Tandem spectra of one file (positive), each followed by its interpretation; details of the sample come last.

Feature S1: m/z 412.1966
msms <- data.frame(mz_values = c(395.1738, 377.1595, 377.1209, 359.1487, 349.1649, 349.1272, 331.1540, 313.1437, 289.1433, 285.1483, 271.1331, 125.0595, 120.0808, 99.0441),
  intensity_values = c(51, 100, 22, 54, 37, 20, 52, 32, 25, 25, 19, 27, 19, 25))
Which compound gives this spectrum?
Likely formula C20H26O8 ([M+NH4]+, ion C20H30NO8+). Confidence 0.92. Retention 325 s.
Assigned peaks: 99.0441 C5H7O2+; 125.0595 C7H9O2+; 271.1331 C17H19O3+; 285.1483 C18H21O3+; 289.1433 C17H21O4+; 313.1437 C19H21O4+ loss of CH9NO4; 331.1540 C19H23O5+ loss of CH7NO3; 349.1272 C18H21O7+ loss of C2H9NO; 349.1649 C19H25O6+ loss of CH5NO2; 359.1487 C20H23O6+ loss of 2 H2O + NH3; 377.1595 C20H25O7+ loss of H2O + NH3

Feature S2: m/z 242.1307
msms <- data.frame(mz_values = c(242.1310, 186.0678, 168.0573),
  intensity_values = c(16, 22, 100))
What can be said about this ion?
Level 2: threo-Dihydrobupropion | C13H20ClNO | [M+H]+ | CC(NC(C)(C)C)C(O)c1cccc(Cl)c1. Retention 328 s.
Assigned peaks: 168.0573 C9H11ClN+ loss of C4H10O; 186.0678 C9H13ClNO+ loss of C4H8; 242.1310 precursor

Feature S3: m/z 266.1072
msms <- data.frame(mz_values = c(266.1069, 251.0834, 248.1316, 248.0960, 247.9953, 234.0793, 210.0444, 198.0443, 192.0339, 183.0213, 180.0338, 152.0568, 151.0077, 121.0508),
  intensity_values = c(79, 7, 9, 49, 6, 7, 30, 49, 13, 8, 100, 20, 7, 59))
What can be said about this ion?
Likely formula C11H15N5OS ([M+H]+, ion C11H16N5OS+). Confidence 0.92. Retention 334 s.
Structure candidates for C11H15N5OS [M+H]+, most likely first: CC(C)=CCNc1nc(S(C)=O)nc2nc[nH]c12 (in silico), p=21%; other, p=79%
Assigned peaks: 121.0508 C5H5N4+; 151.0077 C5H3N4S+; 152.0568 C5H6N5O+; 180.0338 C6H6N5S+ loss of C5H10O; 192.0339 C7H6N5S+ loss of C4H10O; 198.0443 C6H8N5OS+ loss of C5H8; 210.0444 C7H8N5OS+ loss of C4H8; 248.0960 C11H14N5S+ loss of H2O; 266.1069 precursor

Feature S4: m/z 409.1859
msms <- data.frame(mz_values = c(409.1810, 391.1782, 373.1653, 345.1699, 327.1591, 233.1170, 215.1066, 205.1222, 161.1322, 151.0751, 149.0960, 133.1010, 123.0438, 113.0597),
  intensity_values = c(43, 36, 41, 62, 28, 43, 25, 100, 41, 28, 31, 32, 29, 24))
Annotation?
Likely formula C21H28O8 ([M+H]+, ion C21H29O8+). Confidence 0.96. Retention 327 s.
Assigned peaks: 113.0597 C6H9O2+; 123.0438 C7H7O2+; 149.0960 C10H13O+; 151.0751 C9H11O2+; 161.1322 C12H17+; 205.1222 C13H17O2+; 215.1066 C14H15O2+; 233.1170 C14H17O3+; 327.1591 C20H23O4+ loss of CH6O4; 345.1699 C20H25O5+ loss of CH2O2 + H2O; 373.1653 C21H25O6+ loss of 2 H2O; 409.1810 precursor

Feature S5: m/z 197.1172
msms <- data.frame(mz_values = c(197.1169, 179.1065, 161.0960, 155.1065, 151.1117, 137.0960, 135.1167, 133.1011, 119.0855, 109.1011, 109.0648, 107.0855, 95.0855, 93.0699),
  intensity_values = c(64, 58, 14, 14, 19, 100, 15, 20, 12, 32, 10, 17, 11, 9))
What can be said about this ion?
Ion formula C11H17O3+; adduct and structure open. Confidence 1.00. Retention 332 s.
Assigned peaks: 93.0699 C7H9+; 95.0855 C7H11+; 107.0855 C8H11+ loss of C3H6O3; 109.0648 C7H9O+ loss of C4H8O2; 109.1011 C8H13+ loss of C3H4O3; 119.0855 C9H11+ loss of C2H6O3; 135.1167 C10H15+ loss of CH2O3; 137.0960 C9H13O+ loss of C2H4O2; 151.1117 C10H15O+ loss of CH2O2; 155.1065 C9H15O2+ loss of C2H2O; 161.0960 C11H13O+ loss of 2 H2O; 179.1065 C11H15O2+ loss of H2O; 197.1169 precursor

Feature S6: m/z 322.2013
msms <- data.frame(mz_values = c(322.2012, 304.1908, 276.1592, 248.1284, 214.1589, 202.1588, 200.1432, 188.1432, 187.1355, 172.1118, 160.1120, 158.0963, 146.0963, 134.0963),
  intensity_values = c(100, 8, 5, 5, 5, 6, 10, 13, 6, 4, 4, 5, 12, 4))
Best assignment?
Ion formula C18H28NO4+; adduct and structure open. Confidence 0.99. Retention 324 s.
Assigned peaks: 134.0963 C9H12N+; 146.0963 C10H12N+; 158.0963 C11H12N+; 160.1120 C11H14N+; 172.1118 C12H14N+; 187.1355 C13H17N+•; 188.1432 C13H18N+; 200.1432 C14H18N+; 202.1588 C14H20N+; 214.1589 C15H20N+; 248.1284 C14H18NO3+ loss of C4H10O; 276.1592 C16H22NO3+ loss of C2H6O; 304.1908 C18H26NO3+ loss of H2O; 322.2012 precursor

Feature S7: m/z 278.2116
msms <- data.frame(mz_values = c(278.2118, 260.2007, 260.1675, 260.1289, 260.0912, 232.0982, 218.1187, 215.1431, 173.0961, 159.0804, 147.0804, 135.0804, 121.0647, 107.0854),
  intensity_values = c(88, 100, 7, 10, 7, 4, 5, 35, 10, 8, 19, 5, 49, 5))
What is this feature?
Level 3: C17H27NO2 | [M+H]+ | Venlafaxine or isomer | COc1ccc(C(CN(C)C)C2(O)CCCCC2)cc1. Retention 333 s.
Assigned peaks: 121.0647 C8H9O+; 147.0804 C10H11O+; 215.1431 C15H19O+ loss of C2H9NO; 260.2007 C17H26NO+ loss of H2O; 278.2118 precursor

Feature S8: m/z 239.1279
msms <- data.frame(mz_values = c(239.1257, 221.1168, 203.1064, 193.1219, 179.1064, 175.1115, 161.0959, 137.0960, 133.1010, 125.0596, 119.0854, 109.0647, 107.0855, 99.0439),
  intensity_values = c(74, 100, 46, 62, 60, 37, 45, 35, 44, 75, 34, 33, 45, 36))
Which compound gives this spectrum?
Unassigned. Retention 338 s.

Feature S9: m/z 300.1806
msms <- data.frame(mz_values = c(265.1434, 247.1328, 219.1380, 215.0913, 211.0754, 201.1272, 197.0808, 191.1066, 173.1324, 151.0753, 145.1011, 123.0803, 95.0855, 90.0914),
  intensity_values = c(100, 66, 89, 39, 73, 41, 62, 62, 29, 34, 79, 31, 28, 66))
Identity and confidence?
Ion formula C15H26NO5+; adduct and structure open. Confidence 1.00. Retention 335 s.
Assigned peaks: 95.0855 C7H11+; 145.1011 C11H13+; 151.0753 C9H11O2+; 173.1324 C13H17+; 191.1066 C12H15O2+; 197.0808 C10H13O4+; 201.1272 C14H17O+ loss of CH9NO4; 215.0913 C10H15O5+ loss of C5H11N; 219.1380 C14H19O2+ loss of CH7NO3; 247.1328 C15H19O3+ loss of 2 H2O + NH3; 265.1434 C15H21O4+ loss of H2O + NH3

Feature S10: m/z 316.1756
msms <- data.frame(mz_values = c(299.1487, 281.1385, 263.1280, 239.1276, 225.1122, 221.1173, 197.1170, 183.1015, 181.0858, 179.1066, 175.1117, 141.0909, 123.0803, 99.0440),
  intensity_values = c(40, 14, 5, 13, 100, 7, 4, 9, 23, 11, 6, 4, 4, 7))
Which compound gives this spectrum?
Likely formula C15H22O6 ([M+NH4]+, ion C15H26NO6+). Confidence 0.99. Retention 333 s.
Assigned peaks: 99.0440 C5H7O2+; 175.1117 C12H15O+; 179.1066 C11H15O2+; 181.0858 C10H13O3+; 183.1015 C10H15O3+; 197.1170 C11H17O3+; 221.1173 C13H17O3+ loss of C2H9NO3; 225.1122 C12H17O4+ loss of C3H9NO2; 239.1276 C13H19O4+ loss of C2H7NO2; 263.1280 C15H19O4+ loss of 2 H2O + NH3; 281.1385 C15H21O5+ loss of H2O + NH3; 299.1487 C15H23O6+ loss of NH3

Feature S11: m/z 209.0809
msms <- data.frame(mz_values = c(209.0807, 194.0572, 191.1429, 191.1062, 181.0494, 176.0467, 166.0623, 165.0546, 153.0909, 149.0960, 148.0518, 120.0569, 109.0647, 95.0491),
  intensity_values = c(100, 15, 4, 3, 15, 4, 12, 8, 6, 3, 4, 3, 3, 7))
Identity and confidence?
Ion formula C11H13O4+; adduct and structure open. Confidence 1.00. Retention 339 s.
Assigned peaks: 95.0491 C6H7O+; 109.0647 C7H9O+; 120.0569 C8H8O+•; 148.0518 C9H8O2+•; 153.0909 C9H13O2+ loss of C2O2; 165.0546 C9H9O3+ loss of C2H4O; 166.0623 C9H10O3+•; 176.0467 C10H8O3+•; 181.0494 C9H9O4+ loss of C2H4; 194.0572 C10H10O4+•; 209.0807 precursor

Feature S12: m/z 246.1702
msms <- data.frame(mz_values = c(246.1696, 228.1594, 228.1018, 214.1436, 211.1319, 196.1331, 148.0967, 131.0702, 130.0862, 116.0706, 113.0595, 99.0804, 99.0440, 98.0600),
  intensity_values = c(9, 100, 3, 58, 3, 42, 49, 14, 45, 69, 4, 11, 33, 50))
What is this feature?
Ion formula C12H24NO4+; adduct and structure open. Confidence 1.00. Retention 330 s.
Assigned peaks: 98.0600 C5H8NO+; 99.0440 C5H7O2+; 99.0804 C6H11O+; 113.0595 C6H9O2+; 116.0706 C5H10NO2+; 130.0862 C6H12NO2+; 131.0702 C6H11O3+; 148.0967 C6H14NO3+ loss of C6H10O; 196.1331 C11H18NO2+ loss of CH6O2; 214.1436 C11H20NO3+ loss of CH4O; 228.1594 C12H22NO3+ loss of H2O; 246.1696 precursor

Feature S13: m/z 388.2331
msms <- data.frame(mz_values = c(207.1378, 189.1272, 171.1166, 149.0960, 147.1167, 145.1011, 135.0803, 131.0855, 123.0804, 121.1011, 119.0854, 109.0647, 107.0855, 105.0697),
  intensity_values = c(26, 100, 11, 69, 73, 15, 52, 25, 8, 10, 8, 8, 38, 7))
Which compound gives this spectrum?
Likely formula C19H30O7 ([M+NH4]+, ion C19H34NO7+). Confidence 0.98. Retention 339 s.
Assigned peaks: 105.0697 C8H9+; 107.0855 C8H11+; 109.0647 C7H9O+; 119.0854 C9H11+; 131.0855 C10H11+; 145.1011 C11H13+; 147.1167 C11H15+; 149.0960 C10H13O+; 171.1166 C13H15+; 189.1272 C13H17O+; 207.1378 C13H19O2+

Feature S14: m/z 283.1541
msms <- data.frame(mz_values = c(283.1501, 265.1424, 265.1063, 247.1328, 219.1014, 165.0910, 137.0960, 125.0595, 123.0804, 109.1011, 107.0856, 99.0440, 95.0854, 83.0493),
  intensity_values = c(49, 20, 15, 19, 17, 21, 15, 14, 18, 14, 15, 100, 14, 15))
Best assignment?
Ion formula C15H23O5+; adduct and structure open. Confidence 1.00. Retention 323 s.
Assigned peaks: 83.0493 C5H7O+; 95.0854 C7H11+; 99.0440 C5H7O2+; 107.0856 C8H11+; 109.1011 C8H13+; 125.0595 C7H9O2+; 137.0960 C9H13O+; 165.0910 C10H13O2+; 219.1014 C13H15O3+ loss of C2H8O2; 247.1328 C15H19O3+ loss of 2 H2O; 265.1424 C15H21O4+ loss of H2O

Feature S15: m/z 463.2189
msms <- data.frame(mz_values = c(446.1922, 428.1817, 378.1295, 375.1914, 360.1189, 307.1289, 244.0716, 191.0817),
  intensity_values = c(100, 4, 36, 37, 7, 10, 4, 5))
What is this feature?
Ion formula C22H31N4O7+; adduct and structure open. Confidence 0.95. Retention 332 s.
Assigned peaks: 191.0817 C10H11N2O2+; 307.1289 C15H19N2O5+; 360.1189 C17H18N3O6+; 375.1914 C20H27N2O5+ loss of C2H4N2O2; 378.1295 C17H20N3O7+ loss of C5H11N; 446.1922 C22H28N3O7+ loss of NH3

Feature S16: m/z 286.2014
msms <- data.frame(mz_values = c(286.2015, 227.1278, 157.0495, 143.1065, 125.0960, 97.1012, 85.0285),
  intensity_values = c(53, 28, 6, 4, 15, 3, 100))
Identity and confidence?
Ion formula C15H28NO4+; adduct and structure open. Class: Fatty Acyls. Confidence 1.00. Retention 336 s.
Assigned peaks: 85.0285 C4H5O2+; 125.0960 C8H13O+; 157.0495 C7H9O4+; 227.1278 C12H19O4+ loss of C3H9N; 286.2015 precursor

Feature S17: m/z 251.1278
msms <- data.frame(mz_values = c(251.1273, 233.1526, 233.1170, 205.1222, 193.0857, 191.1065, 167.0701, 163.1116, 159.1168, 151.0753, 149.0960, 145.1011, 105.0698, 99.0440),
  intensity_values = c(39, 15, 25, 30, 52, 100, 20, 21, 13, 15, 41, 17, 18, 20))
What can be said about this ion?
Ion formula C14H19O4+; adduct and structure open. Confidence 1.00. Retention 335 s.
Assigned peaks: 99.0440 C5H7O2+; 105.0698 C8H9+; 145.1011 C11H13+; 149.0960 C10H13O+; 151.0753 C9H11O2+; 159.1168 C12H15+ loss of C2H4O4; 163.1116 C11H15O+ loss of C3H4O3; 167.0701 C9H11O3+ loss of C5H8O; 191.1065 C12H15O2+ loss of C2H4O2; 193.0857 C11H13O3+ loss of C3H6O; 205.1222 C13H17O2+ loss of CH2O2; 233.1170 C14H17O3+ loss of H2O; 251.1273 precursor

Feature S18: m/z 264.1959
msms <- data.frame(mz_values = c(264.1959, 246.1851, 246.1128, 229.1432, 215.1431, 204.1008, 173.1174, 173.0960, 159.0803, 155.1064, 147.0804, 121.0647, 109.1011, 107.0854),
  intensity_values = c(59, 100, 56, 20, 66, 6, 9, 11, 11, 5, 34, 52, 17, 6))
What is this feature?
N-Desmethylvenlafaxine, CNCC(c1ccc(OC)cc1)C1(O)CCCCC1; C16H25NO2, [M+H]+. No standard was run. Confidence 0.93. Retention 322 s.
Structure candidates for C16H25NO2 [M+H]+, most likely first: N-Desmethylvenlafaxine, CNCC(c1ccc(OC)cc1)C1(O)CCCCC1, p=93%; other, p=7%
Assigned peaks: 107.0854 C8H11+; 109.1011 C8H13+; 121.0647 C8H9O+; 147.0804 C10H11O+; 155.1064 C9H15O2+; 215.1431 C15H19O+ loss of CH7NO; 246.1851 C16H24NO+ loss of H2O; 264.1959 precursor

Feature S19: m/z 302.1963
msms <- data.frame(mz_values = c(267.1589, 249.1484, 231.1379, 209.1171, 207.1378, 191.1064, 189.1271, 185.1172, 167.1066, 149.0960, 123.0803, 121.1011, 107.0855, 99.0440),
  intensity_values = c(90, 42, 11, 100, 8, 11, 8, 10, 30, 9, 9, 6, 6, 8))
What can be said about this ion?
Ion formula C15H28NO5+; adduct and structure open. Confidence 1.00. Retention 322 s.
Assigned peaks: 99.0440 C5H7O2+; 107.0855 C8H11+; 149.0960 C10H13O+; 167.1066 C10H15O2+; 185.1172 C10H17O3+; 189.1271 C13H17O+; 191.1064 C12H15O2+; 207.1378 C13H19O2+ loss of C2H9NO3; 209.1171 C12H17O3+ loss of C3H11NO2; 231.1379 C15H19O2+ loss of H9NO3; 249.1484 C15H21O3+ loss of 2 H2O + NH3; 267.1589 C15H23O4+ loss of H2O + NH3

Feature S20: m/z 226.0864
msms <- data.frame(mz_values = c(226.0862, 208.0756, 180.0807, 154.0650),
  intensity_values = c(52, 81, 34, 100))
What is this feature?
Ion formula C14H12NO2+; adduct and structure open. Confidence 1.00. Retention 343 s.
Assigned peaks: 154.0650 C11H8N+ loss of C3H4O2; 180.0807 C13H10N+ loss of CH2O2; 208.0756 C14H10NO+ loss of H2O; 226.0862 precursor

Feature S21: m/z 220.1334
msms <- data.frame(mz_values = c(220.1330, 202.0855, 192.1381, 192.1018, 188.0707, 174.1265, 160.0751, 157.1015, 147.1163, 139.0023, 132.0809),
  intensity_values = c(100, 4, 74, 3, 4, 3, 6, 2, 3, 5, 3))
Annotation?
Likely formula C13H17NO2 ([M+H]+, ion C13H18NO2+). Confidence 0.92. Retention 320 s.
Assigned peaks: 132.0809 C9H10N+ loss of C4H8O2; 160.0751 C10H10NO+ loss of C3H8O; 192.1018 C11H14NO2+ loss of C2H4; 192.1381 C12H18NO+ loss of CO; 220.1330 precursor

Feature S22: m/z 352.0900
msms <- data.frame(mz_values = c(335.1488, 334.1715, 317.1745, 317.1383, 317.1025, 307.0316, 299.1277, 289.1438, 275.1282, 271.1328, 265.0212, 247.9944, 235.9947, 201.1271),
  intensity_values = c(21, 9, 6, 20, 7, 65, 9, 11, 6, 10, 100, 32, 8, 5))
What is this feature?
Unassigned. Retention 328 s.

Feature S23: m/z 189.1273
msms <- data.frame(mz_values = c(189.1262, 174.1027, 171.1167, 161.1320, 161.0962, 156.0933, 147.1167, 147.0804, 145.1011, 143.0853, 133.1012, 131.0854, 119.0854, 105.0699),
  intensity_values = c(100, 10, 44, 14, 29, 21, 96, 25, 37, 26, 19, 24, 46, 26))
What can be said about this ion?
Ion formula C13H17O+; adduct and structure open. Confidence 1.00. Retention 340 s.
Assigned peaks: 105.0699 C8H9+ loss of C5H8O; 119.0854 C9H11+ loss of C4H6O; 131.0854 C10H11+ loss of C3H6O; 143.0853 C11H11+ loss of C2H6O; 145.1011 C11H13+ loss of C2H4O; 147.0804 C10H11O+ loss of C3H6; 147.1167 C11H15+ loss of C2H2O; 156.0933 C12H12+•; 161.0962 C11H13O+ loss of C2H4; 161.1320 C12H17+ loss of CO; 171.1167 C13H15+ loss of H2O; 189.1262 precursor

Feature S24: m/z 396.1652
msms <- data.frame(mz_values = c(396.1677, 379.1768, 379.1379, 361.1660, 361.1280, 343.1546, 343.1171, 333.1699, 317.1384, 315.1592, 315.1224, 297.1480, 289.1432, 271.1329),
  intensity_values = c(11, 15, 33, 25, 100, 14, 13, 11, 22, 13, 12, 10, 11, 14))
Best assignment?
Likely formula C19H22O8 ([M+NH4]+, ion C19H26NO8+). Confidence 0.98. Retention 325 s.
Assigned peaks: 271.1329 C17H19O3+; 289.1432 C17H21O4+; 315.1224 C18H19O5+ loss of CH7NO3; 317.1384 C18H21O5+ loss of CH5NO3; 343.1171 C19H19O6+ loss of 2 H2O + NH3; 361.1280 C19H21O7+ loss of H2O + NH3; 379.1379 C19H23O8+ loss of NH3; 396.1677 precursor

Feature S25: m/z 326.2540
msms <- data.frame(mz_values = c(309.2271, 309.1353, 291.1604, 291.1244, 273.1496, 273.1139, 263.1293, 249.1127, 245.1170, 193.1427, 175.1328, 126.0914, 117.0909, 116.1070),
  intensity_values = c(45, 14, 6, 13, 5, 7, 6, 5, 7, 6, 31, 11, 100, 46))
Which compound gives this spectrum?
Ion formula C15H36NO6+; adduct and structure open. Class: Organooxygen compounds. Confidence 1.00. Retention 330 s.
Assigned peaks: 117.0909 C6H13O2+; 175.1328 C9H19O3+; 193.1427 C9H21O4+; 309.2271 C15H33O6+ loss of NH3

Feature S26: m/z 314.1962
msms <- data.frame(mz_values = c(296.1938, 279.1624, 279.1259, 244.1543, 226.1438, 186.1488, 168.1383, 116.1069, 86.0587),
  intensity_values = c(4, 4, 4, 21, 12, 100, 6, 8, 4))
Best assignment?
Ion formula C16H28NO5+; adduct and structure open. Confidence 0.93. Retention 342 s.
Assigned peaks: 116.1069 C6H14NO+; 168.1383 C10H18NO+; 186.1488 C10H20NO2+; 226.1438 C12H20NO3+ loss of C4H8O2; 244.1543 C12H22NO4+ loss of C4H6O

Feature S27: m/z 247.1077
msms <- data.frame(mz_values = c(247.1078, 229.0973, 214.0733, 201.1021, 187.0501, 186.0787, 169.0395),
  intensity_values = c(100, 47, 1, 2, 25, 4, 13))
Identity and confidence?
Likely formula C13H14N2O3 ([M+H]+, ion C13H15N2O3+). Confidence 0.97. Retention 340 s.
Assigned peaks: 187.0501 C10H7N2O2+ loss of C3H8O; 229.0973 C13H13N2O2+ loss of H2O; 247.1078 precursor

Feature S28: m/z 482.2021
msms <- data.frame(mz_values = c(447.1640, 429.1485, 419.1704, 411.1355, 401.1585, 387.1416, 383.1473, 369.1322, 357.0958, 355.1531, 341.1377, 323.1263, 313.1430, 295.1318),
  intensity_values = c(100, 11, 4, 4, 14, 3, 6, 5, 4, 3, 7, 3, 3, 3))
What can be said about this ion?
Likely formula C23H28O10 ([M+NH4]+, ion C23H32NO10+). Confidence 0.97. Retention 330 s.
Assigned peaks: 341.1377 C20H21O5+; 369.1322 C21H21O6+; 401.1585 C22H25O7+ loss of CH7NO3; 419.1704 C22H27O8+ loss of CH5NO2; 447.1640 C23H27O9+ loss of H2O + NH3

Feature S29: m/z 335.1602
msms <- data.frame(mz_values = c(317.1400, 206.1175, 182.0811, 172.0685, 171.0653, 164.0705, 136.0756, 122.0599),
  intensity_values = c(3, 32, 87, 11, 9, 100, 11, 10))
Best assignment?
Ion formula C17H23N2O5+; adduct and structure open. Confidence 0.97. Retention 327 s.
Structure candidates for C17H22N2O5 [M+H]+, most likely first: CC(=O)c1c(C)[nH]c(C(=O)N2CC3COCCC3(C(=O)O)C2)c1C, p=34%; other, p=66%
Assigned peaks: 122.0599 C7H8NO+; 136.0756 C8H10NO+; 164.0705 C9H10NO2+; 171.0653 C8H11O4+; 182.0811 C9H12NO3+; 206.1175 C12H16NO2+

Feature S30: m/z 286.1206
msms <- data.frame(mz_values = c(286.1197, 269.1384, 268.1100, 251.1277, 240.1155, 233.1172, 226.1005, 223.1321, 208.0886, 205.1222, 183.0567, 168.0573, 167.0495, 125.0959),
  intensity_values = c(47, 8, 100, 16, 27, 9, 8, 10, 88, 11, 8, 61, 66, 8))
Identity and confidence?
Likely formula C14H20ClNO3 ([M+H]+, ion C14H21ClNO3+). Confidence 0.98. Retention 332 s.
Assigned peaks: 125.0959 C8H13O+; 167.0495 C9H10ClN+•; 168.0573 C9H11ClN+; 183.0567 C10H12ClO+; 205.1222 C13H17O2+ loss of CH4ClNO; 208.0886 C12H15ClN+ loss of C2H6O3; 223.1321 C13H19O3+ loss of CH2ClN; 240.1155 C13H19ClNO+ loss of CH2O2; 268.1100 C14H19ClNO2+ loss of H2O; 286.1197 precursor

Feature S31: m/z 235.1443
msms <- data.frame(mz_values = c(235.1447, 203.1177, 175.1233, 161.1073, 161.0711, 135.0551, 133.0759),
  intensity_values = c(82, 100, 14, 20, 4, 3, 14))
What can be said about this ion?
Likely formula C13H18N2O2 ([M+H]+, ion C13H19N2O2+). Confidence 0.95. Retention 329 s.
Structure candidates for C13H18N2O2 [M+H]+, most likely first: Fungerin, COC(=O)C=Cc1ncn(C)c1CC=C(C)C, p=9%; Visoltricin, COC(=O)C=Cc1c(CC=C(C)C)ncn1C, p=4%; other, p=87%
Assigned peaks: 133.0759 C8H9N2+; 161.0711 C9H9N2O+ loss of C4H10O; 161.1073 C10H13N2+ loss of C3H6O2; 175.1233 C11H15N2+ loss of C2H4O2; 203.1177 C12H15N2O+ loss of CH4O; 235.1447 precursor

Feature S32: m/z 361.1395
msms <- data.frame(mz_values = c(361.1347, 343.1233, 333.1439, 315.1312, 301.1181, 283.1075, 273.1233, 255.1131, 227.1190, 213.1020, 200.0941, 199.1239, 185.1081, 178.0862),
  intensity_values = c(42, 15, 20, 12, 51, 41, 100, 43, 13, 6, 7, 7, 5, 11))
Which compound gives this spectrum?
Likely formula C18H20N2O6 ([M+H]+, ion C18H21N2O6+). Confidence 0.96. Retention 328 s.
Structure candidates for C18H20N2O6 [M+H]+, most likely first: CC1=C(CCC(=O)O)C(=Cc2[nH]c(C=O)c(C)c2CCC(=O)O)NC1=O (in silico), p=9%; Cc1c(-c2[nH]c(C=O)c(CCC(=O)O)c2C)[nH]c(C=O)c1CCC(=O)O (in silico), p=3%; Cc1c(C=O)[nH]c(-c2[nH]c(C=O)c(C)c2CCC(=O)O)c1CCC(=O)O (in silico), p=3%; other, p=85%
Assigned peaks: 178.0862 C10H12NO2+; 185.1081 C12H13N2+; 213.1020 C13H13N2O+; 255.1131 C15H15N2O2+; 273.1233 C15H17N2O3+ loss of C3H4O3; 283.1075 C16H15N2O3+ loss of C2H6O3; 301.1181 C16H17N2O4+ loss of C2H4O2; 333.1439 C17H21N2O5+ loss of CO

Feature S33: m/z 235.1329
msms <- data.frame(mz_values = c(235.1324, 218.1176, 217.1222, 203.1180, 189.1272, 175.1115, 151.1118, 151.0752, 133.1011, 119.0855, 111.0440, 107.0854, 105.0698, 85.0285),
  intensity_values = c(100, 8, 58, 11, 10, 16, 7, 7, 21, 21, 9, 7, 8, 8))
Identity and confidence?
Ion formula C14H19O3+; adduct and structure open. Confidence 1.00. Retention 338 s.
Assigned peaks: 85.0285 C4H5O2+; 105.0698 C8H9+; 107.0854 C8H11+; 111.0440 C6H7O2+; 119.0855 C9H11+; 151.0752 C9H11O2+ loss of C5H8O; 151.1118 C10H15O+ loss of C4H4O2; 175.1115 C12H15O+ loss of C2H4O2; 189.1272 C13H17O+ loss of CH2O2; 217.1222 C14H17O2+ loss of H2O; 235.1324 precursor

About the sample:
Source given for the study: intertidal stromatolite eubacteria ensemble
Acquired on: Q Exactive
Study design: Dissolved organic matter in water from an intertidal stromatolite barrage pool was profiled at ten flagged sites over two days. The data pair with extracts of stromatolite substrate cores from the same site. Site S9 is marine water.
Extract: methanol (100%)
Site: S8
Setting: stromatolite barrage pool
Method: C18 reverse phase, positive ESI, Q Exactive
Material: pool water (dissolved organic matter)
Title: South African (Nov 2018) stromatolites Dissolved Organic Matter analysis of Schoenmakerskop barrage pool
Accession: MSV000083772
